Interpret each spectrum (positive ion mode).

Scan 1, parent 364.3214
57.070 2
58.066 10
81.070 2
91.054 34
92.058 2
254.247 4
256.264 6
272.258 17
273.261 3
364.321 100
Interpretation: Peaks explained: 272.258 C16H34NO2+, 256.264 C16H34NO+, 254.247 C16H32NO+, 91.054 C7H7+, 58.066 C3H8N+, 57.070 C4H9+. Composition C23H42NO2+; not identified further. Likely class: Benzene and substituted derivatives. Elutes at 3.3 min.

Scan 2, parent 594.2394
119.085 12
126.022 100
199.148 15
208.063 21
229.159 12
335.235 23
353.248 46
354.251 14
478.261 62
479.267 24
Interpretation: Fragments: 478.261 C22H40NO10+, 353.248 C24H33O2+, 335.235 C24H31O+, 208.063 C7H14NO4S+, 199.148 C15H19+, 126.022 C2H8NO3S+. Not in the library, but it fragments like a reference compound (CC(CCC(=O)NCCS(=O)(=O)O)C1CCC2C3C(O)CC4CC(OS(=O)(=O)O)CCC4(C)C3CCC12C) offset by +13.9793 = +O -H2. Ion C26H44NO10S2+, neutral C26H43NO10S2. Treat the relationship as a lead only. Elutes at 2.9 min.

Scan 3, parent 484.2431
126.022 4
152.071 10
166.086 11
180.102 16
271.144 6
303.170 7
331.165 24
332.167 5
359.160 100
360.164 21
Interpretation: Peaks explained: 359.160 C19H23N2O5+, 331.165 C18H23N2O4+, 180.102 C10H14NO2+. Ion C26H34N3O6+, likely [M+H]+ of C26H33N3O6; structure open. Likely class: Tetrapyrroles and derivatives. Elutes at 3.6 min.

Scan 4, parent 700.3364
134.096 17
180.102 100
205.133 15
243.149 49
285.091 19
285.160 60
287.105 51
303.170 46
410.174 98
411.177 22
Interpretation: Peaks explained: 303.170 C17H23N2O3+, 243.149 C15H19N2O+, 205.133 C12H17N2O+, 180.102 C10H14NO2+, 134.096 C9H12N+. Ion C35H50N5O8S+, likely [M+H]+ of C35H49N5O8S; structure open. Likely class: Tetrapyrroles and derivatives. Elutes at 3.6 min.
Ranked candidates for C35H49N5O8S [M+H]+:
- CCC1=C(C)C(Cc2[nH]c(Cc3[nH]c(CC4NC(=O)C(C)=C4CC)c(C)c3CCC(=O)O)c(CCC(=O)NCCS(=O)(=O)O)c2C)NC1=O (in silico): 6%
- CCC1=C(C)C(Cc2[nH]c(Cc3[nH]c(CC4NC(=O)C(C)=C4CC)c(C)c3CCC(=O)NCCS(=O)(=O)O)c(CCC(=O)O)c2C)NC1=O (in silico): 5%
- none of these: 89%

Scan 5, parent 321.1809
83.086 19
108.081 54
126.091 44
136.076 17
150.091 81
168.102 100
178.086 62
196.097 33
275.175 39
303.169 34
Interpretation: Fragments: 178.086 C10H12NO2+, 168.102 C9H14NO2+, 150.091 C9H12NO+. Ion C17H25N2O4+, likely [M+H]+ of C17H24N2O4; structure open. Elutes at 3.1 min.

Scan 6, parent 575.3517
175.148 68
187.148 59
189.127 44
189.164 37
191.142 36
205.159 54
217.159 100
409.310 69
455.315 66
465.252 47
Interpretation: Main product ions: 455.315 C29H43O4+, 409.310 C28H41O2+, 217.159 C15H21O+, 175.148 C13H19+. Ion C33H51O8+, likely [M+H]+ of C33H50O8; structure open. Elutes at 4.1 min.

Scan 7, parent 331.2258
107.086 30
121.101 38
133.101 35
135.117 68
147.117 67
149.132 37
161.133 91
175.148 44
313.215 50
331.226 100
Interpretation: Assigned ions: 313.215 C21H29O2+, 161.133 C12H17+, 147.117 C11H15+, 135.117 C10H15+. Composition C21H31O3+; not identified further. Likely class: Steroids and steroid derivatives. Elutes at 3.4 min.

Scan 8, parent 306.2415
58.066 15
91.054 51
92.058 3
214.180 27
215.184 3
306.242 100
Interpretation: Fragments: 214.180 C12H24NO2+, 91.054 C7H7+, 58.066 C3H8N+. Ion C19H32NO2+, likely [M]+ of C19H32NO2; structure open. Likely class: Benzene and substituted derivatives. Elutes at 3.2 min.
Ranked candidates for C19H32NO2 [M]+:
- C[N+](C)(CCCCCCCCCC(=O)O)Cc1ccccc1 (in silico): 21%
- none of these: 79%

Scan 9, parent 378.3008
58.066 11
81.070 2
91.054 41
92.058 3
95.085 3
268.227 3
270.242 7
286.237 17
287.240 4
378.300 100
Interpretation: Fragments: 286.237 C16H32NO3+, 270.242 C16H32NO2+, 268.227 C16H30NO2+, 95.085 C7H11+, 91.054 C7H7+, 58.066 C3H8N+. Composition C23H40NO3+; not identified further. Elutes at 3.3 min.

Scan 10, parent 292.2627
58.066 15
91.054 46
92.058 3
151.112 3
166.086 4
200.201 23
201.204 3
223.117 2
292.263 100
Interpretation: Main product ions: 200.201 C12H26NO+, 151.112 C10H15O+, 91.054 C7H7+, 58.066 C3H8N+. Ion C19H34NO+, likely [M]+ of C19H34NO; structure open. Likely class: Benzene and substituted derivatives. Elutes at 3.2 min.
Ranked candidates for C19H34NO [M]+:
- C[N+](C)(CCCCCCCCCCO)Cc1ccccc1 (in silico): 22%
- none of these: 78%

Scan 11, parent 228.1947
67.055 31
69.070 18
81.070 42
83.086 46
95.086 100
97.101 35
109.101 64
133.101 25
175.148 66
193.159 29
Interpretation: Fragments: 175.148 C13H19+, 109.101 C8H13+, 95.086 C7H11+. Composition C13H26NO2+; not identified further. Likely class: Fatty Acyls. Elutes at 4.0 min.

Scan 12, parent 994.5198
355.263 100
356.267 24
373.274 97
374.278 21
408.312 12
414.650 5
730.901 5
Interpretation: Composition C48H84NO16S2+; not identified further. This ion alone may not settle the call. Elutes at 3.7 min.

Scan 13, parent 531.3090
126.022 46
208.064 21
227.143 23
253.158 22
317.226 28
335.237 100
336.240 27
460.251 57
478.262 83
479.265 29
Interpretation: Assigned ions: 478.262 C26H40NO5S+, 460.251 C26H38NO4S+, 126.022 C2H8NO3S+. Ion C26H47N2O7S+, likely [M+NH4]+ of C26H43NO7S; structure open. Likely class: Steroids and steroid derivatives. Elutes at 3.0 min.
Ranked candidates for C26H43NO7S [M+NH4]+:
- 7-oxo-taurodeoxycholate, CC(CCC(=O)NCCS(=O)(=O)O)C1CCC2C3C(=O)CC4CC(O)CCC4(C)C3CC(O)C12C: 44%
- none of these: 56%

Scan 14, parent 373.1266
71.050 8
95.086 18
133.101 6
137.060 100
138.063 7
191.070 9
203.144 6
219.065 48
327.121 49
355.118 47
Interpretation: Assigned ions: 327.121 C19H19O5+, 137.060 C8H9O2+. Composition C20H21O7+; not identified further. Elutes at 3.0 min.

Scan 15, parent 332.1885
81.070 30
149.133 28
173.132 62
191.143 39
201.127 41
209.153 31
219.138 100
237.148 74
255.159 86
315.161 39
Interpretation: Peaks explained: 255.159 C14H23O4+, 219.138 C14H19O2+. Composition C16H30NO4S+; not identified further. Elutes at 3.2 min.

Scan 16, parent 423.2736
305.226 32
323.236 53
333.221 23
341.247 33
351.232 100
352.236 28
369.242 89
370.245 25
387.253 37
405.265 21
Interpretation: Fragment formulas: 369.242 C24H33O3+, 351.232 C24H31O2+. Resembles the [M+H]+ spectrum of 3a-7,12-diketo-cholanic-acid (CC(CCC(=O)O)C1CCC2C3C(=O)CC4CC(O)CCC4(C)C3CC(=O)C12C, m/z 405.2636); the precursor differs by +H2O. That gives C24H39O6+. Likely change: water added: a hydrated form, or a less dehydrated ion of the same compound. The formula is firmer than the structure. Elutes at 3.2 min.

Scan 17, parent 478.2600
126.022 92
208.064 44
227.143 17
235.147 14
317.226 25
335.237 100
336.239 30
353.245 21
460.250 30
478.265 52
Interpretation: Assigned ions: 335.237 C24H31O+, 126.022 C2H8NO3S+. Composition C26H40NO5S+; not identified further. Likely class: Steroids and steroid derivatives. May be an in-source fragment of scan 13. Elutes at 3.0 min.

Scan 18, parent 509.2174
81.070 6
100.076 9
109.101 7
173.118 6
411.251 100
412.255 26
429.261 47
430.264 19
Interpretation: Assigned ions: 429.261 C24H38NaO5+, 411.251 C24H36NaO4+. Ion C24H38NaO8S+, likely [M+Na]+ of C24H38O8S; structure open. Likely class: Steroids and steroid derivatives. Elutes at 3.6 min.
Ranked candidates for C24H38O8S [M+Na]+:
- CC(CCC(=O)O)C1CCC2C3C(O)CC4CC(OS(=O)(=O)O)CCC4(C)C3CC(=O)C12C (in silico): 13%
- CC(CCC(=O)O)C1CCC2C3C(OS(=O)(=O)O)CC4CC(=O)CCC4(C)C3CC(O)C12C: 13%
- CC(CCC(=O)O)C1CCC2C3C(=O)CC4CC(O)CCC4(C)C3CC(OS(=O)(=O)O)C12C (in silico): 3%
- none of these: 71%

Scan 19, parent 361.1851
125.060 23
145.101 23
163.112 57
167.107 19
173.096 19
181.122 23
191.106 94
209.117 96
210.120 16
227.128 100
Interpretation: Ion C17H29O8+, likely [M+H]+ of C17H28O8; structure open. Elutes at 3.0 min.

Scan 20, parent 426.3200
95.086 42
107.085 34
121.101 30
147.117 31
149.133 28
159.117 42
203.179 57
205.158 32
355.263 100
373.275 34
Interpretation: Main product ions: 373.275 C24H37O3+, 355.263 C24H35O2+, 203.179 C15H23+, 159.117 C12H15+, 107.085 C8H11+, 95.086 C7H11+. Ion C24H44NO5+, likely [M+NH4]+ of C24H40O5; structure open. Likely class: Steroids and steroid derivatives. Elutes at 3.9 min.

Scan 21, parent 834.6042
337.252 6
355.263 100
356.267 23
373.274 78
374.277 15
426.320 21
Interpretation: Main product ions: 426.320 C24H44NO5+, 373.274 C24H37O3+, 355.263 C24H35O2+. Composition C48H84NO10+; not identified further. Likely class: Steroids and steroid derivatives. Elutes at 4.1 min.

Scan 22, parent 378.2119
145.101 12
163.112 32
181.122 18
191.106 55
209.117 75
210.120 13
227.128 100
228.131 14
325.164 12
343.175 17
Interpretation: Ion C17H32NO8+, likely [M+NH4]+ of C17H28O8; structure open. Elutes at 3.0 min.

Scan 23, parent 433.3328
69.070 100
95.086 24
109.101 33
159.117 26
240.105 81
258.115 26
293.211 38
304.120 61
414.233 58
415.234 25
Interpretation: Assigned ions: 293.211 C18H29O3+, 109.101 C8H13+, 69.070 C5H9+. Composition C27H45O4+; not identified further. Elutes at 3.5 min.
Ranked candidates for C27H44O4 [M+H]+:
- Calcitetrol, C=C1C(=CC=C2CCCC3(C)C2CCC3C(C)CCC(O)C(C)(C)O)CC(O)CC1O: 9%
- Gitogenin, CC1CCC2(OC1)OC1CC3C4CCC5CC(O)C(O)CC5(C)C4CCC3(C)C1C2C: 3%
- none of these: 88%

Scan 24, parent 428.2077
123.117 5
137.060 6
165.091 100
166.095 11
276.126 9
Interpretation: Assigned ions: 276.126 C12H22NO4S+, 165.091 C10H13O2+, 137.060 C8H9O2+. Composition C21H34NO6S+; not identified further. Elutes at 3.5 min.

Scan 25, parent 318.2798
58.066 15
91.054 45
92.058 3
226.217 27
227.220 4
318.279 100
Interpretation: Ion C21H36NO+, likely [M]+ of C21H36NO; structure open. Likely class: Benzene and substituted derivatives. Elutes at 3.9 min.
Ranked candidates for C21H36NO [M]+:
- CC(=O)CCCCCCCCCC[N+](C)(C)Cc1ccccc1 (in silico): 23%
- none of these: 77%

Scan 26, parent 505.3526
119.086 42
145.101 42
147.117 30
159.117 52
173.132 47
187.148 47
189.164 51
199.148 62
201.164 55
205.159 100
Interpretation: Fragment formulas: 205.159 C14H21O+, 201.164 C15H21+, 199.148 C15H19+, 189.164 C14H21+, 187.148 C14H19+, 159.117 C12H15+. Ion C30H49O6+, likely [M+H]+ of C30H48O6; structure open. Elutes at 3.5 min.

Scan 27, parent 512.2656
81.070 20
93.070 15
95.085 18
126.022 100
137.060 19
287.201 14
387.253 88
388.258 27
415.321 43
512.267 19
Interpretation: Main product ions: 137.060 C8H9O2+, 126.022 C2H8NO3S+, 81.070 C6H9+. Composition C26H42NO7S+; not identified further. Elutes at 3.3 min.

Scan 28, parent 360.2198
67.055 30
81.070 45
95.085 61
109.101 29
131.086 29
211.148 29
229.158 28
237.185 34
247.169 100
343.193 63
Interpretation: Fragment formulas: 343.193 C18H31O4S+, 247.169 C16H23O2+. Ion formula probably C18H34NO4S+. Elutes at 3.7 min.

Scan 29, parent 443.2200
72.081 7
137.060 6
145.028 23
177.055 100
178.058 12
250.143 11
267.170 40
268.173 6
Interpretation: Main product ions: 267.170 C14H23N2O3+, 177.055 C10H9O3+, 145.028 C9H5O2+. Composition C24H31N2O6+; not identified further. Likely class: Cinnamic acids and derivatives. Elutes at 3.0 min.

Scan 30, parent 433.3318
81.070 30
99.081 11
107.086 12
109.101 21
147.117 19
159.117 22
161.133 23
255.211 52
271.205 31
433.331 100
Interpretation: Main product ions: 271.205 C19H27O+, 255.211 C19H27+, 161.133 C12H17+, 81.070 C6H9+. Composition C27H45O4+; not identified further. Elutes at 2.9 min.

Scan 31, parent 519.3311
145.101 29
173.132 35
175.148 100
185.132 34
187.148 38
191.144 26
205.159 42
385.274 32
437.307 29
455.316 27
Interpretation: Fragment formulas: 205.159 C14H21O+, 187.148 C14H19+, 185.132 C14H17+, 175.148 C13H19+, 173.132 C13H17+, 145.101 C11H13+. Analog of ilexgeninA (CC1CCC2(C(=O)O)CCC3(C)C(=CCC4C5(C)CCC(O)C(C)(C(=O)O)C5CCC43C)C2C1(C)O); mass difference +15.9949, +O. Formula C30H46O7, [M+H]+. The link is tentative. Elutes at 3.9 min.

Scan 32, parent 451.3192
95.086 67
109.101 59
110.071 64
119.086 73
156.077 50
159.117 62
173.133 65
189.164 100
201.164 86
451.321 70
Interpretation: Fragments: 201.164 C15H21+, 189.164 C14H21+, 119.086 C9H11+. Composition C30H43O3+; not identified further. Elutes at 3.3 min.

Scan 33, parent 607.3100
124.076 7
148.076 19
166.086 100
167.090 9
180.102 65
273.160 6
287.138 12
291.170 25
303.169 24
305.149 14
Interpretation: Assigned ions: 303.169 C17H23N2O3+, 291.170 C16H23N2O3+, 180.102 C10H14NO2+, 166.086 C9H12NO2+. Composition C33H43N4O7+; not identified further. Likely class: Tetrapyrroles and derivatives. Elutes at 3.8 min.

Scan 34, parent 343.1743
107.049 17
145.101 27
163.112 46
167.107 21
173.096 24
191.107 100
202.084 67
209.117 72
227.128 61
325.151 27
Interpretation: Main product ions: 209.117 C12H17O3+, 191.107 C12H15O2+. Composition C17H27O7+; not identified further. Elutes at 3.0 min.

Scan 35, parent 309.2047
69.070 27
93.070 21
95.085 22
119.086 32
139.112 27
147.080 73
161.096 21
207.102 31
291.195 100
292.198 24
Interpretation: Fragment formulas: 291.195 C18H27O3+, 147.080 C10H11O+, 139.112 C9H15O+, 119.086 C9H11+, 95.085 C7H11+, 69.070 C5H9+. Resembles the [M+H-2H2O]+ spectrum of FA 18:2;O3 (m/z 293.2111); the precursor differs by +O. That gives C18H29O4+. The link is tentative. Elutes at 3.0 min.

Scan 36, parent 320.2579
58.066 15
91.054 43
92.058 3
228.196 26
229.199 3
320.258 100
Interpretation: Fragment formulas: 228.196 C13H26NO2+, 91.054 C7H7+. Ion C20H34NO2+, likely [M]+ of C20H34NO2; structure open. Likely class: Benzene and substituted derivatives. Elutes at 3.5 min.
Ranked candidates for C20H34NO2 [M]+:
- C[N+](C)(CCCCCCCCCCC(=O)O)Cc1ccccc1 (in silico): 17%
- none of these: 83%

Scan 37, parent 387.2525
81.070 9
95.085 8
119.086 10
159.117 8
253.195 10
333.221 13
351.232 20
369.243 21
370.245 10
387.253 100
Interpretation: Fragments: 369.243 C24H33O3+, 351.232 C24H31O2+, 333.221 C24H29O+, 119.086 C9H11+. Composition C24H35O4+; not identified further. Likely class: Steroids and steroid derivatives. Elutes at 3.9 min.

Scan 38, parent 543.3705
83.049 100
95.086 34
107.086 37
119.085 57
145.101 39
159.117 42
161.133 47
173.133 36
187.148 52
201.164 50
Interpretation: Fragment formulas: 201.164 C15H21+, 187.148 C14H19+, 161.133 C12H17+, 159.117 C12H15+, 119.085 C9H11+, 83.049 C5H7O+. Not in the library, but it fragments like 3-O-Acetyl-16alpha-hydroxytrametenolic acid (CC(=O)OC1CCC2(C)C3=C(CCC2C1(C)C)C1(C)CC(O)C(C(CCC=C(C)C)C(=O)O)C1(C)CC3) offset by +27.9949 = +CO. That gives C33H50O6 ([M+H]+). The link is tentative. Elutes at 3.4 min.

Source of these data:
Organism or sample type: Mus musculus
Mass spectrometer: Q Exactive
Preparation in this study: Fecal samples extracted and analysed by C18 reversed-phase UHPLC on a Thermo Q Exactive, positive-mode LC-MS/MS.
Medium: high-fat diet
Material: feces
Time: before sleep disruption
Method: C18 RP UHPLC, Q Exactive, positive mode
Latitude and longitude as deposited: 42.06 N, 87.67 W
Strain: C57BL/6N
Treatment: sleep disruption
Project: ONR MouseStudy
Tags: Sleep Disruption
Repository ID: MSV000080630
